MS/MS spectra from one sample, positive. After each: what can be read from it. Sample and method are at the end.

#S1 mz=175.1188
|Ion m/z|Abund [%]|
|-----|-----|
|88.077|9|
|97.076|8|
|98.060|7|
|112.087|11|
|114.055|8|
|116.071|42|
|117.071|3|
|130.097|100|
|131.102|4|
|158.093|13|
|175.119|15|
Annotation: Ion formula C6H15N4O2+; adduct and structure open. Likely class: Carboxylic acids and derivatives. Estimated probability 1.00. RT 0.7 min.
Fragment ions: m/z 97.076 C5H9N2+ | m/z 98.060 C5H8NO+ | m/z 112.087 C5H10N3+ | m/z 114.055 C5H8NO2+ | m/z 116.071 C5H10NO2+ | m/z 130.097 C5H12N3O+ | m/z 158.093 C6H12N3O2+ | m/z 175.119 C6H15N4O2+ precursor

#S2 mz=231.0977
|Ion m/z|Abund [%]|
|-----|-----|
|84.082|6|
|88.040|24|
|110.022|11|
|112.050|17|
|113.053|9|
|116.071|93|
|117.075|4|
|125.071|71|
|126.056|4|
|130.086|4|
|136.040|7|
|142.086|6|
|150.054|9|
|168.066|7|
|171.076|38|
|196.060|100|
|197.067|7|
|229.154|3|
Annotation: Likely formula C9H14N2O5 ([M+H]+, ion C9H15N2O5+). Likely class: Carboxylic acids and derivatives. Estimated probability 0.99. RT 0.9 min.
Fragment ions: m/z 84.082 C5H10N+ | m/z 88.040 C3H6NO2+ | m/z 116.071 C5H10NO2+ | m/z 125.071 C6H9N2O+ | m/z 126.056 C6H8NO2+ | m/z 130.086 C6H12NO2+ | m/z 136.040 C7H6NO2+ | m/z 142.086 C7H12NO2+ | m/z 150.054 C8H8NO2+ | m/z 168.066 C8H10NO3+ | m/z 171.076 C7H11N2O3+ | m/z 196.060 C9H10NO4+
Chance of each structure for C9H14N2O5 [M+H]+: Aspartyl-proline, NC(CC(=O)O)C(=O)N1CCCC1C(=O)O (0.27) | none of these (0.73)

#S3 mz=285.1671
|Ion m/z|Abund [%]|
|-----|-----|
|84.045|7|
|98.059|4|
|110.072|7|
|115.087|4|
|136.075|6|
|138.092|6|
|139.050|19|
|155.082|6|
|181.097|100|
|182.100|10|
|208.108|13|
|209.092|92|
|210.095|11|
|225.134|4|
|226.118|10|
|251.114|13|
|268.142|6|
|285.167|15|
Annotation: Best ion formula, uncertain: C11H21N6O3+. Estimated probability 0.54. RT 0.9 min.
Fragment ions: m/z 84.045 C4H6NO+ | m/z 98.059 C5H8NO+ | m/z 110.072 C5H8N3+ | m/z 115.087 C5H11N2O+ | m/z 136.075 C8H10NO+ | m/z 138.092 C8H12NO+ | m/z 139.050 C6H7N2O2+ | m/z 155.082 C7H11N2O2+ | m/z 181.097 C9H13N2O2+ | m/z 208.108 C10H14N3O2+ | m/z 225.134 C10H17N4O2+ | m/z 226.118 C10H16N3O3+ | m/z 285.167 C11H21N6O3+ precursor
Chance of each structure for C11H20N6O3 [M+H]+: N=C(N)NCCCC1NC(=O)C(CCC(N)=O)NC1=O (in silico) (0.17) | none of these (0.83)

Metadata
Source: Kyphosus hawaiiensis
Mass spectrometer: maXis
Preparation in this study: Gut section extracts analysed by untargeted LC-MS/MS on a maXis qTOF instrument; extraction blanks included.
Material: gut (foregut or midgut)
Treatment: mixed Sargassum and Gracilaria diet
Setting: farmed
Dataset: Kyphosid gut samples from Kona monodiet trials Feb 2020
